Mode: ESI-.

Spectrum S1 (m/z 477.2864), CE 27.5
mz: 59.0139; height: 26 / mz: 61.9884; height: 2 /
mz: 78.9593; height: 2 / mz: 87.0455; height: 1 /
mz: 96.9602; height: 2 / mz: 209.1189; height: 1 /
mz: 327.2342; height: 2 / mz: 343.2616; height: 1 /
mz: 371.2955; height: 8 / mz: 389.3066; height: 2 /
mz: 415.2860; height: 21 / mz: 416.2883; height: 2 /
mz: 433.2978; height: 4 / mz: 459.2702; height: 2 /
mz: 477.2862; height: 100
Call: Ion formula C27H41O7-; adduct and structure open.
Peaks: 477.2862 C27H41O7- precursor; 433.2978 C26H41O5- (CO2 lost); 415.2860 C26H39O4- (CH2O3 lost); 389.3066 C25H41O3- (C2O4 lost); 371.2955 C25H39O2-; 327.2342 C22H31O2-; 209.1189 C12H17O3-; 87.0455 C4H7O2-; 59.0139 C2H3O2-

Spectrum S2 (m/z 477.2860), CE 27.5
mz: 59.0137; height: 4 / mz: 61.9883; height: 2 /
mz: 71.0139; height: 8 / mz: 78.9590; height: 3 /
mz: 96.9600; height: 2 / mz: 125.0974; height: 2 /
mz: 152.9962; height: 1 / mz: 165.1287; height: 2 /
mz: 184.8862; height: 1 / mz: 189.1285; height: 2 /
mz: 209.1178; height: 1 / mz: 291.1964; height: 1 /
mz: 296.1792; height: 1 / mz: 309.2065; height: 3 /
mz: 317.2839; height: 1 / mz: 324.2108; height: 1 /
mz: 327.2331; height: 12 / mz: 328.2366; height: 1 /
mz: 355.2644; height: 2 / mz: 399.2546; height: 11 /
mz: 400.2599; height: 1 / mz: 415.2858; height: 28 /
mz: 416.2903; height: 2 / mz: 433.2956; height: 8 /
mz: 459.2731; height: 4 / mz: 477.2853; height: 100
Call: Likely formula C27H42O7 ([M-H]-, ion C27H41O7-).
Peaks: 477.2853 C27H41O7- precursor; 433.2956 C26H41O5- (CO2 lost); 415.2858 C26H39O4- (CH2O3 lost); 399.2546 C25H35O4- (C2H6O3 lost); 355.2644 C24H35O2-; 327.2331 C22H31O2-; 291.1964 C18H27O3-; 209.1178 C12H17O3-; 189.1285 C13H17O-; 165.1287 C11H17O-; 125.0974 C8H13O-; 71.0139 C3H3O2-; 59.0137 C2H3O2-

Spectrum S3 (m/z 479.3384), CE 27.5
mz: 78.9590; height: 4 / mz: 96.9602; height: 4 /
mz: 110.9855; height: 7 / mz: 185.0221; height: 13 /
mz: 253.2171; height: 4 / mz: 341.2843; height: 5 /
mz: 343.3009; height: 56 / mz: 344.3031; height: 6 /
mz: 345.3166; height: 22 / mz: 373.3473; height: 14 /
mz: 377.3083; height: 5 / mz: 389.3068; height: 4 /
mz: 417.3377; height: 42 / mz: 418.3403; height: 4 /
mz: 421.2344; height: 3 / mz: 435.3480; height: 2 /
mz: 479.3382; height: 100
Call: Likely formula C28H48O6 ([M-H]-, ion C28H47O6-).
Peaks: 479.3382 C28H47O6- precursor; 435.3480 C27H47O4- (CO2 lost); 417.3377 C27H45O3- (CH2O3 lost); 389.3068 C25H41O3- (C3H6O3 lost); 373.3473 C26H45O-; 345.3166 C24H41O-; 343.3009 C24H39O-; 253.2171 C16H29O2-

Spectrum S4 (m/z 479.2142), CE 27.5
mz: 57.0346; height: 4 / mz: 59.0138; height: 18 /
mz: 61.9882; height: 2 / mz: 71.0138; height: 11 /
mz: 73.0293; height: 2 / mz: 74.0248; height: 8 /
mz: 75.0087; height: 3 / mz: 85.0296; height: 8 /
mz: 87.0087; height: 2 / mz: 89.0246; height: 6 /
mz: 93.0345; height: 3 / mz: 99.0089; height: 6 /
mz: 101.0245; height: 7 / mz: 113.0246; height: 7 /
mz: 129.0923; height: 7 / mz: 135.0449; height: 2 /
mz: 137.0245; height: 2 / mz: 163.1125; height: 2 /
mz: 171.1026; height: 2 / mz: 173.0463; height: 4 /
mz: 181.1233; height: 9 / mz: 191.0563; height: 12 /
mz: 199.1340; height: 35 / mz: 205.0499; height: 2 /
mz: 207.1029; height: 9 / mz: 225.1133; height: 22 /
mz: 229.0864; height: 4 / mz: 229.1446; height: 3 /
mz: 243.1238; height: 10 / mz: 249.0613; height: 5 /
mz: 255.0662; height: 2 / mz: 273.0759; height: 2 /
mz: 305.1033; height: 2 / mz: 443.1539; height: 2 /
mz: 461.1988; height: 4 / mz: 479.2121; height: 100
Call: Likely formula C21H36O12 ([M-H]-, ion C21H35O12-).
Peaks: 479.2121 C21H35O12- precursor; 255.0662 C15H11O4-; 249.0613 C9H13O8-; 243.1238 C12H19O5-; 229.1446 C12H21O4-; 225.1133 C12H17O4-; 207.1029 C12H15O3-; 199.1340 C11H19O3-; 191.0563 C7H11O6-; 181.1233 C11H17O2-; 173.0463 C7H9O5-; 171.1026 C9H15O3-; 163.1125 C11H15O-; 137.0245 C7H5O3-; 135.0449 C8H7O2-; 129.0923 C7H13O2-; 113.0246 C5H5O3-; 101.0245 C4H5O3-; 99.0089 C4H3O3-; 93.0345 C6H5O-; 89.0246 C3H5O3-; 87.0087 C3H3O3-; 85.0296 C4H5O2-; 75.0087 C2H3O3-; 73.0293 C3H5O2-; 71.0138 C3H3O2-; 59.0138 C2H3O2-; 57.0346 C3H5O-

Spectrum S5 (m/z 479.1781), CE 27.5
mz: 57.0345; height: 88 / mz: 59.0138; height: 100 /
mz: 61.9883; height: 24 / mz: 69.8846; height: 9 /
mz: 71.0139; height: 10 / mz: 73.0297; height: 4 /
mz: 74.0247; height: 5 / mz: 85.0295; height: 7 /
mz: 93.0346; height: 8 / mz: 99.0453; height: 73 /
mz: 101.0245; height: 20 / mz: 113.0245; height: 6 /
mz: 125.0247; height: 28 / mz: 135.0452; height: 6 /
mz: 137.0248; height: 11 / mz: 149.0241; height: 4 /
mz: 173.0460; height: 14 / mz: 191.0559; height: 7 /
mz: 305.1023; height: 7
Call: Ion formula C20H31O13-; adduct and structure open.
Peaks: 191.0559 C7H11O6-; 173.0460 C7H9O5-; 149.0241 C8H5O3-; 137.0248 C7H5O3-; 135.0452 C8H7O2-; 125.0247 C6H5O3-; 113.0245 C5H5O3-; 101.0245 C4H5O3-; 99.0453 C5H7O2-; 93.0346 C6H5O-; 85.0295 C4H5O2-; 73.0297 C3H5O2-; 71.0139 C3H3O2-; 59.0138 C2H3O2-; 57.0345 C3H5O-

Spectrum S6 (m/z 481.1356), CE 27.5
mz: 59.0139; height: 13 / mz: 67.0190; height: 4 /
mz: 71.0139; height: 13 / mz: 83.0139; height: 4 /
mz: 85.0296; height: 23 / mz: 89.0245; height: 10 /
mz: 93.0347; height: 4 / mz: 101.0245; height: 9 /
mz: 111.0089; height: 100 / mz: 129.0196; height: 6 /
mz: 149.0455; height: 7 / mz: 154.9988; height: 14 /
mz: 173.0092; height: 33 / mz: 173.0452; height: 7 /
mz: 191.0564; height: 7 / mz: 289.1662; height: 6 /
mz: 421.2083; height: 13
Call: Level 4: C22H26O12 | [M-H]-.
Peaks: 191.0564 C7H11O6-; 173.0452 C7H9O5-; 173.0092 C6H5O6-; 149.0455 C5H9O5-; 129.0196 C5H5O4-; 111.0089 C5H3O3-; 101.0245 C4H5O3-; 93.0347 C6H5O-; 89.0245 C3H5O3-; 85.0296 C4H5O2-; 83.0139 C4H3O2-; 71.0139 C3H3O2-; 67.0190 C4H3O-; 59.0139 C2H3O2-

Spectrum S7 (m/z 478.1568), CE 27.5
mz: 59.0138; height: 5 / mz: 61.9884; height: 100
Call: Precursor ion composition C19H28NO13-; no structure assigned.
Peaks: 59.0138 C2H3O2-

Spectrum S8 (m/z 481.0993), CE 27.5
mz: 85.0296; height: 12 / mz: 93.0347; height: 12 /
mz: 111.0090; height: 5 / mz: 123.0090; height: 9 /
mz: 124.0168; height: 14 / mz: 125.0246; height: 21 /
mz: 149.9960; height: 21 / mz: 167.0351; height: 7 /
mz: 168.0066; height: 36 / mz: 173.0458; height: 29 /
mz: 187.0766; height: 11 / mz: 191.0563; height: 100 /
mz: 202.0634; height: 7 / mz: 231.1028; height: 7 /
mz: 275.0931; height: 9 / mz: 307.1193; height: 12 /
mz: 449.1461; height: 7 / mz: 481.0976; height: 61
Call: Likely formula C21H22O13 ([M-H]-, ion C21H21O13-).
Peaks: 481.0976 C21H21O13- precursor; 275.0931 C15H15O5-; 231.1028 C14H15O3-; 191.0563 C7H11O6-; 187.0766 C12H11O2-; 173.0458 C7H9O5-; 168.0066 C7H4O5-•; 167.0351 C8H7O4-; 125.0246 C6H5O3-; 124.0168 C6H4O3-•; 111.0090 C5H3O3-; 93.0347 C6H5O-; 85.0296 C4H5O2-

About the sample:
Organism listed for the study: Phyllostachys edulis
Acquired on: Q Exactive
Project: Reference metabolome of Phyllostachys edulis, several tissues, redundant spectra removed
